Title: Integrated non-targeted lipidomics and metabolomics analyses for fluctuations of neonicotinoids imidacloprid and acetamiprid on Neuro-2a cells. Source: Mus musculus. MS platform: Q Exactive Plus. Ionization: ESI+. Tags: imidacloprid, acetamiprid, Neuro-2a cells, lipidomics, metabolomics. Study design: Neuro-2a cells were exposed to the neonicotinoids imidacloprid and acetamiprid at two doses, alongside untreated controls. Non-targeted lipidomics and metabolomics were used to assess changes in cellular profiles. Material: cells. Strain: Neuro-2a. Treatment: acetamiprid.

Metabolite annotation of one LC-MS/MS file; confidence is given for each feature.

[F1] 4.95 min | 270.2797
above 50% of base peak: [270.280 [C17H36NO+ precursor]]
10-50%: [158.154 [C9H20NO+ loss of C8H16]]
below 10%: [95.086 [C7H11+ loss of C10H25NO]	228.233 [C14H30NO+ loss of C3H6]	109.102 [C8H13+ loss of C9H23NO]	81.071 [C6H9+ loss of C11H27NO]	225.222 [C15H29O+ loss of C2H7N]	57.071 [C4H9+]	83.086 [C6H11+ loss of C11H25NO]	71.086 [C5H11+ loss of C12H25NO]]
What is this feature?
The ion is C17H36NO+.

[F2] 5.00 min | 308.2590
above 50% of base peak: [291.232 [C19H31O2+ loss of NH3]]
10-50%: [165.128 [C11H17O+ loss of C8H17NO]	292.236	99.080]
below 10%: [235.170 [C15H23O2+ loss of C4H11N]	175.149 [C13H19+ loss of C6H15NO2]	308.259 [C19H34NO2+ precursor]	71.085 [C5H11+]	193.159 [C13H21O+ loss of C6H13NO]	95.085]
Which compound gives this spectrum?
The ion is C19H34NO2+.

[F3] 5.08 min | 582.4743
above 50% of base peak: [368.353 [C23H46NO2+]]
10-50%: [123.117 [C9H15+]	311.295 [C20H39O2+]	369.356	102.092 [C5H12NO+]]
below 10%: [81.071 [C6H9+]	115.040 [C5H7O3+]	394.369 [C25H48NO2+ loss of C9H16O4]	312.299	68.924]
Identity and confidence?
The ion is C34H64NO6+.

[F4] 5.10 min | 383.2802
above 50% of base peak: [291.232 [C19H31O2+ loss of C3H8O3]]
10-50%: [165.128 [C11H17O+]	292.236	309.243 [C19H33O3+ loss of C3H6O2]	235.170 [C15H23O2+ loss of C7H16O3]]
below 10%: [81.071 [C6H9+]	99.081 [C6H11O+]	95.086 [C7H11+]	71.086 [C5H11+]	97.102 [C7H13+]]
What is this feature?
Likely formula C22H38O5 ([M+H]+, ion C22H39O5+). Class: Fatty Acyls.
Structure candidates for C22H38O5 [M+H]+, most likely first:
8% CCCCCc1cc(C)c(CCCCCCCCC(=O)OCC(O)CO)o1 (in silico)
4% CCCCc1oc(CCCCCCCCC(=O)OCC(O)CO)c(C)c1C (in silico)
88% other

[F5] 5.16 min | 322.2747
above 50% of base peak: [291.232 [C19H31O2+ loss of CH5N]]
10-50%: [224.201 [C14H26NO+ loss of C6H10O]	99.081 [C6H11O+]	322.275 [C20H36NO2+ precursor]	71.086 [C5H11+]	292.236	165.128 [C11H17O+ loss of C9H19NO]	175.149 [C13H19+ loss of C7H17NO2]	198.149 [C11H20NO2+ loss of C9H16]	95.086 [C7H11+]]
What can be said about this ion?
Likely formula C20H35NO2 ([M+H]+, ion C20H36NO2+). Class: Fatty Acyls.
Structure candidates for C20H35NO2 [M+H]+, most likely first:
10% CCCCCc1cc(C)c(CCCCCCCCC(=O)NC)o1 (in silico)
90% other

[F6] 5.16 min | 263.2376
above 50% of base peak: [95.086 [C7H11+ loss of C11H20O]	263.237 [C18H31O+ precursor]	81.071 [C6H9+ loss of C12H22O]	109.102 [C8H13+ loss of C10H18O]]
10-50%: [123.117 [C9H15+ loss of C9H16O]	245.227 [C18H29+ loss of H2O]	67.055 [C5H7+ loss of C13H24O]	121.102 [C9H13+ loss of C9H18O]	137.133 [C10H17+ loss of C8H14O]	133.102 [C10H13+ loss of C8H18O]]
Annotation?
The ion is C18H31O+. Class: Fatty Acyls.

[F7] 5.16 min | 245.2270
above 50% of base peak: [245.227 [C18H29+ precursor]]
10-50%: [161.133 [C12H17+ loss of C6H12]	133.102 [C10H13+ loss of C8H16]	147.117 [C11H15+ loss of C7H14]	175.149 [C13H19+ loss of C5H10]	121.102 [C9H13+ loss of C9H16]	163.149 [C12H19+ loss of C6H10]	119.086 [C9H11+ loss of C9H18]	149.133 [C11H17+ loss of C7H12]	95.086 [C7H11+ loss of C11H18]]
What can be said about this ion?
The ion is C18H29+. May be an in-source fragment of F6.

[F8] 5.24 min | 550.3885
above 50% of base peak: [184.074 [C5H15NO4P+]	104.108 [C5H14NO+]]
10-50%: [86.097 [C5H12N+]]
below 10%: [185.077	125.000	532.377	105.111	60.082]
Best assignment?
Lipid: LPC 20:1 (C28H56NO7P, [M+H]+).

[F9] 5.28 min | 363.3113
above 50% of base peak: [89.060]
10-50%: [133.086	71.086 [C5H11+]	85.102 [C6H13+]	57.071 [C4H9+]]
below 10%: [107.071 [C4H11O3+]	151.096 [C6H15O4+]	90.064	195.123 [C8H19O5+ loss of C12H24]	97.102 [C7H13+]]
Identity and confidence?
[M+H]+ of C20H42O5. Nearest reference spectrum 3,6,9,12-Tetraoxatetracosan-1-ol, CCCCCCCCCCCCOCCOCCOCCOCCO; the fit is partial, so an isomer is as likely. Branching and double-bond position are not determined by this spectrum.

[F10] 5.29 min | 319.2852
above 50% of base peak: [89.060]
10-50%: [71.086 [C5H11+]	85.102 [C6H13+]	57.071 [C4H9+]	133.086	151.097 [C6H15O4+ loss of C12H24]]
below 10%: [130.087	107.071 [C4H11O3+]	282.317	90.064]
Identity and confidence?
C18H38O4, seen as [M+H]+. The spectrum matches Triethylene Glycol Monododecyl Ether, CCCCCCCCCCCCOCCOCCOCCO (MSI level 2). Chain isomers are possible.

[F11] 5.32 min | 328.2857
above 50% of base peak: [90.056 [C3H8NO2+]]
10-50%: [98.985	296.296	72.045 [C3H6NO+]]
below 10%: [239.237 [C16H31O+ loss of C3H7NO2]	95.086 [C7H11+]	71.086 [C5H11+]	109.102 [C8H13+]	85.102 [C6H13+]	57.071 [C4H9+]]
Identity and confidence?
Likely formula C19H37NO3 ([M+H]+, ion C19H38NO3+).
Structure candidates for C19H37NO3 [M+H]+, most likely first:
10% Ala-C16:0, CCCCCCCCCCCCCCCC(=O)NC(C)C(=O)O
90% other

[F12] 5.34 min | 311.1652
above 50% of base peak: [161.096 [C11H13O+ loss of C9H10O2]	135.044 [C8H7O2+ loss of C12H16O]	311.165 [C20H23O3+ precursor]]
10-50%: [177.055 [C10H9O3+ loss of C10H14]	109.102 [C8H13+]]
below 10%: [69.071	162.100	95.086 [C7H11+]	83.086	123.117 [C9H15+ loss of C11H8O3]]
Which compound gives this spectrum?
C20H22O3, [M+H]+: Avobenzone or an isomer (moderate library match). COc1ccc(C(=O)CC(=O)c2ccc(C(C)(C)C)cc2)cc1. Belongs to Phenylpropanoids and polyketides / Linear 1,3-diarylpropanoids.

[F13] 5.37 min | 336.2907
above 50% of base peak: [291.232 [C19H31O2+ loss of C2H7N]	238.217 [C15H28NO+ loss of C6H10O]]
10-50%: [99.081 [C6H11O+]	71.086 [C5H11+]	336.291 [C21H38NO2+ precursor]	165.128 [C11H17O+ loss of C10H21NO]	95.086 [C7H11+]	292.236	109.102 [C8H13+]	175.149 [C13H19+ loss of C8H19NO2]]
What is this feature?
Likely formula C21H37NO2 ([M+H]+, ion C21H38NO2+).

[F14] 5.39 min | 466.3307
above 50% of base peak: [294.316 [C20H40N+ loss of C3H9O6P]]
10-50%: [312.327 [C20H42NO+ loss of C3H7O5P]	295.319]
below 10%: [392.294 [C20H43NO4P+ loss of C3H6O2]	313.330	155.011 [C3H8O5P+]	448.318	84.082]
Identity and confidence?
Likely formula C23H48NO6P ([M+H]+, ion C23H49NO6P+).
Structure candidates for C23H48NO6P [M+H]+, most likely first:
9% CCCCCCCCC=CCCCCCCCCNCCOP(=O)(O)OCC(O)CO (in silico)
91% other

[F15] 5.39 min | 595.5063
above 50% of base peak: [115.087 [C5H11N2O+]]
10-50%: [70.066 [C4H8N+]	323.270 [C19H35N2O2+]]
below 10%: [116.071 [C5H10NO2+]	305.259 [C19H33N2O+]	324.251	341.280 [C19H37N2O3+]	209.190 [C14H25O+]	133.097	116.090]
Best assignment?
Likely formula C35H66N2O5 ([M+H]+, ion C35H67N2O5+). Class: Carboxylic acids and derivatives.
Structure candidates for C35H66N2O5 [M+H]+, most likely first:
45% CCCCCCC=CCCCCCCCC(=O)OC(CCCCCC)CCCCCCC(=O)NC(CCCN)C(=O)O
7% CCCCC=CCCCCCCCC(=O)OC(CCCCCCCC)CCCCCCC(=O)NC(CCCN)C(=O)O
48% other

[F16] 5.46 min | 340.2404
above 50% of base peak: [177.128 [C12H17O+ loss of C11H15O]	164.120 [C11H16O+•]	283.170 [C19H23O2+ loss of C4H9]]
10-50%: [284.176	149.096 [C10H13O+ loss of C13H19O]	161.096 [C11H13O+ loss of C12H19O]	121.065 [C8H9O+]	83.086]
below 10%: [228.115	178.131]
What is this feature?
C23H32O2, [M]+: 2,2`-Methylenebis(6-tert-butyl-p-cresol) or an isomer (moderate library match). Cc1cc(Cc2cc(C)cc(C(C)(C)C)c2O)c(O)c(C(C)(C)C)c1

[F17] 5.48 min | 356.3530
above 50% of base peak: [296.296 [C19H38NO+ loss of C3H8O]]
10-50%: [99.092	91.058	100.076 [C5H10NO+]]
below 10%: [285.010	177.128	117.103	114.074	115.965	133.975]
What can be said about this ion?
The ion is C22H46NO2+.

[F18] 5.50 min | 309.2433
above 50% of base peak: [309.243 [C19H33O3+ precursor]	291.232 [C19H31O2+ loss of H2O]]
10-50%: [99.081 [C6H11O+]	193.159 [C13H21O+ loss of C6H12O2]	165.128 [C11H17O+ loss of C8H16O2]	107.086 [C8H11+]	95.086 [C7H11+]	71.086 [C5H11+]	93.071 [C7H9+]	81.071 [C6H9+]]
Annotation?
The ion is C19H33O3+.

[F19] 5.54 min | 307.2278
above 50% of base peak: [165.128 [C11H17O+ loss of C8H14O2]]
10-50%: [95.086 [C7H11+]	81.071 [C6H9+]	307.227 [C19H31O3+ precursor]	72.045	109.102 [C8H13+ loss of C11H18O3]	123.117 [C9H15+ loss of C10H16O3]	109.065 [C7H9O+ loss of C12H22O2]	128.107	114.092]
Identity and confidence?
The ion is C19H31O3+.

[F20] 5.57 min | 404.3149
above 50% of base peak: [358.309 [C22H41NNaO+ loss of CH2O2]]
10-50%: [404.317 [C23H43NNaO3+ precursor]	359.312	328.014	336.803]
below 10%: [255.232 [C16H31O2+ loss of C7H12NNaO]	359.820	80.949	185.081	129.019]
Identity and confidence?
The ion is C23H43NNaO3+. Another ion of the same compound would help confirm this.

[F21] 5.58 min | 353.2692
above 50% of base peak: [291.232 [C19H31O2+ loss of C2H6O2]]
10-50%: [165.128 [C11H17O+ loss of C10H20O3]	292.236	353.270 [C21H37O4+ precursor]	99.081 [C6H11O+]]
below 10%: [235.170 [C15H23O2+ loss of C6H14O2]	71.086 [C5H11+]	193.159 [C13H21O+ loss of C8H16O3]	95.086 [C7H11+]	81.071 [C6H9+]]
Annotation?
Likely formula C21H36O4 ([M+H]+, ion C21H37O4+). Class: Fatty Acyls.
Structure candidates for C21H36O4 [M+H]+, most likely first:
15% CCCCCc1cc(C)c(CCCCCCCCC(=O)OCCO)o1 (in silico)
3% CCCCc1oc(CCCCCCCCC(=O)OCCO)c(C)c1C (in silico)
82% other

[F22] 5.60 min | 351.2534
above 50% of base peak: [165.128 [C11H17O+ loss of C10H18O3]]
10-50%: [60.082	289.217 [C19H29O2+ loss of C2H6O2]	291.232 [C19H31O2+ loss of C2H4O2]	99.081 [C6H11O+]	351.253 [C21H35O4+ precursor]	109.065 [C7H9O+]	71.086 [C5H11+]]
below 10%: [95.086 [C7H11+]	252.233]
Annotation?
Likely formula C21H34O4 ([M+H]+, ion C21H35O4+).

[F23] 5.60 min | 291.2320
above 50% of base peak: [165.128 [C11H17O+ loss of C8H14O]	291.232 [C19H31O2+ precursor]	109.065 [C7H9O+ loss of C12H22O]]
10-50%: [235.170 [C15H23O2+ loss of C4H8]	81.071 [C6H9+]	95.086 [C7H11+ loss of C12H20O2]	107.086 [C8H11+ loss of C11H20O2]	99.081 [C6H11O+ loss of C13H20O]	93.071 [C7H9+ loss of C12H22O2]	109.102 [C8H13+ loss of C11H18O2]]
What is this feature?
The ion is C19H31O2+.

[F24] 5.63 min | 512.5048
above 50% of base peak: [256.264 [C16H34NO+]	283.264 [C18H35O2+]]
10-50%: [512.505 [C32H66NO3+ precursor]	257.267	284.267]
below 10%: [274.275 [C16H36NO2+]	88.076	228.233	57.071	102.092]
Which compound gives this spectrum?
The ion is C32H66NO3+.

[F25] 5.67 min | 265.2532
above 50% of base peak: [97.102 [C7H13+ loss of C11H20O]	83.086 [C6H11+ loss of C12H22O]	265.253 [C18H33O+ precursor]	95.086 [C7H11+ loss of C11H22O]	135.117 [C10H15+ loss of C8H18O]	109.102 [C8H13+ loss of C10H20O]	81.071 [C6H9+ loss of C12H24O]	69.071 [C5H9+ loss of C13H24O]	121.102 [C9H13+ loss of C9H20O]	247.243 [C18H31+ loss of H2O]]
Identity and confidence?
The ion is C18H33O+. Class: Fatty Acyls.

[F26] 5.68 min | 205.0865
above 50% of base peak: [149.024 [C8H5O3+ loss of C4H8]]
10-50%: [131.975	113.964	154.991]
below 10%: [57.071 [C4H9+ loss of C8H4O3]	150.027	163.098	122.072	190.050	112.967]
What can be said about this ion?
The ion is C12H13O3+.
Structure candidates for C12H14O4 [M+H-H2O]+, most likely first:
23% Diethyl phthalate, CCOC(=O)c1ccccc1C(=O)OCC
10% Monobutyl phthalate, CCCCOC(=O)c1ccccc1C(=O)O
67% other

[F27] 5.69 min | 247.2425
above 50% of base peak: [247.243 [C18H31+ precursor]	135.117 [C10H15+ loss of C8H16]	121.102 [C9H13+ loss of C9H18]	149.133 [C11H17+ loss of C7H14]]
10-50%: [95.086 [C7H11+ loss of C11H20]	107.086 [C8H11+ loss of C10H20]	163.149 [C12H19+ loss of C6H12]	124.087	81.071 [C6H9+ loss of C12H22]	109.102 [C8H13+ loss of C10H18]]
What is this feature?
The ion is C18H31+. Co-elutes with F25, which gives this ion as a fragment: possibly formed in the source.

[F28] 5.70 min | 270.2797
above 50% of base peak: [270.280 [C17H36NO+ precursor]	158.154 [C9H20NO+ loss of C8H16]]
10-50%: [71.086 [C5H11+ loss of C12H25NO]	57.071 [C4H9+]]
below 10%: [95.086 [C7H11+ loss of C10H25NO]	159.158	109.102 [C8H13+ loss of C9H23NO]	81.071 [C6H9+ loss of C11H27NO]	69.071 [C5H9+]	97.102 [C7H13+ loss of C10H23NO]]
What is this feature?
Likely formula C17H35NO ([M+H]+, ion C17H36NO+).
Structure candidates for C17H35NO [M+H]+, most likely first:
10% N,N-bis(2-ethylhexyl)formamide, CCCCC(CC)CN(C=O)CC(CC)CCCC
90% other

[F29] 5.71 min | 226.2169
above 50% of base peak: [226.217 [C14H28NO+ precursor]	191.180 [C14H23+ loss of H2O + NH3]	97.102 [C7H13+ loss of C7H15NO]]
10-50%: [69.071 [C5H9+ loss of C9H19NO]	83.086 [C6H11+ loss of C8H17NO]	135.117	209.190 [C14H25O+ loss of NH3]	111.117 [C8H15+ loss of C6H13NO]	95.086 [C7H11+ loss of C7H17NO]	109.102 [C8H13+ loss of C6H15NO]]
What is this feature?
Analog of FA 18:1 amide; mass difference -56.0626, -C4H8. Formula C14H27NO, [M+H]+. Suggests C4H8 fewer (shorter chain). The formula is firmer than the structure.

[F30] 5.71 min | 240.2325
above 50% of base peak: [57.071 [C4H9+ loss of C11H21NO]	95.086 [C7H11+ loss of C8H19NO]	71.086 [C5H11+ loss of C10H19NO]	85.102 [C6H13+ loss of C9H17NO]	81.071 [C6H9+ loss of C9H21NO]]
10-50%: [83.086 [C6H11+ loss of C9H19NO]	109.102 [C8H13+ loss of C7H17NO]	69.071 [C5H9+ loss of C10H21NO]	67.055 [C5H7+ loss of C10H23NO]	97.102 [C7H13+ loss of C8H17NO]]
Best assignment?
The ion is C15H30NO+.

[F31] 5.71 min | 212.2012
above 50% of base peak: [212.201 [C13H26NO+ precursor]	177.164 [C13H21+ loss of H2O + NH3]	97.102 [C7H13+ loss of C6H13NO]]
10-50%: [83.086 [C6H11+ loss of C7H15NO]	195.175 [C13H23O+ loss of NH3]	95.086 [C7H11+ loss of C6H15NO]	121.102	69.071 [C5H9+ loss of C8H17NO]	114.092 [C6H12NO+ loss of C7H14]	100.076 [C5H10NO+ loss of C8H16]]
What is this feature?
The ion is C13H26NO+.

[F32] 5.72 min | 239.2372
above 50% of base peak: [95.086 [C7H11+ loss of C9H20O]	57.071 [C4H9+ loss of C12H22O]	71.086 [C5H11+ loss of C11H20O]	85.102 [C6H13+ loss of C10H18O]	81.071 [C6H9+ loss of C10H22O]]
10-50%: [83.086 [C6H11+ loss of C10H20O]	109.102 [C8H13+ loss of C8H18O]	67.055 [C5H7+ loss of C11H24O]	69.071 [C5H9+ loss of C11H22O]	97.102 [C7H13+ loss of C9H18O]]
Which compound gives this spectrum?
The ion is C16H31O+. Class: Fatty Acyls.

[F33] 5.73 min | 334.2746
above 50% of base peak: [165.128 [C11H17O+ loss of C10H19NO]]
10-50%: [236.201 [C15H26NO+ loss of C6H10O]	182.155 [C11H20NO+ loss of C10H16O]	71.086 [C5H11+]	114.092 [C6H12NO+]	72.045 [C3H6NO+]	95.086 [C7H11+]	289.217 [C19H29O2+ loss of C2H7N]	191.143 [C13H19O+ loss of C8H17NO]	99.081 [C6H11O+]]
What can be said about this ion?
Best ion formula, uncertain: C21H36NO2+.

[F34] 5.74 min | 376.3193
above 50% of base peak: [376.320 [C22H43NNaO2+ precursor]]
10-50%: [121.065 [C8H9O+]]
below 10%: [138.092 [C8H12NO+]	347.276	80.949	89.060	122.069	105.070	109.102	121.101]
What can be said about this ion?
The ion is C22H43NNaO2+. Another ion of the same compound would help confirm this.

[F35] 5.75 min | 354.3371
above 50% of base peak: [97.102 [C7H13+]	83.086 [C6H11+]	111.117 [C8H15+]	95.086 [C7H11+]	69.071 [C5H9+]]
10-50%: [81.071 [C6H9+]	57.071 [C4H9+]	91.058	109.102 [C8H13+]	308.901]
Identity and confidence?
The ion is C22H44NO2+.

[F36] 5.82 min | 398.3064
above 50% of base peak: [91.055 [C7H7+]	108.081 [C7H10N+]]
10-50%: [291.232 [C19H31O2+ loss of C7H9N]]
below 10%: [99.081	300.233 [C20H30NO+ loss of C6H10O]	92.058	71.086	165.128 [C11H17O+]	381.279	109.085]
What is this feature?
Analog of FA 18:2 amide of benzylamine; mass difference +27.9949, +CO. Ion C26H40NO2+, neutral C26H39NO2. The formula is firmer than the structure.

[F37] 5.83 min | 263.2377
above 50% of base peak: [95.086 [C7H11+ loss of C11H20O]	263.237 [C18H31O+ precursor]	109.102 [C8H13+ loss of C10H18O]	81.071 [C6H9+ loss of C12H22O]	245.227 [C18H29+ loss of H2O]]
10-50%: [123.117 [C9H15+ loss of C9H16O]	67.055 [C5H7+ loss of C13H24O]	121.102 [C9H13+ loss of C9H18O]	133.101 [C10H13+ loss of C8H18O]	135.117 [C10H15+ loss of C8H16O]]
Best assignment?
The ion is C18H31O+. Class: Fatty Acyls.

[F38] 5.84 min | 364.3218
above 50% of base peak: [74.097 [C4H12N+]]
10-50%: [291.232 [C19H31O2+ loss of C4H11N]	266.248 [C17H32NO+ loss of C6H10O]]
below 10%: [99.081 [C6H11O+]	364.322 [C23H42NO2+ precursor]	57.071 [C4H9+]	71.086 [C5H11+]	184.134 [C10H18NO2+ loss of C13H24]	175.149	165.128]
Annotation?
Likely formula C23H41NO2 ([M+H]+, ion C23H42NO2+).
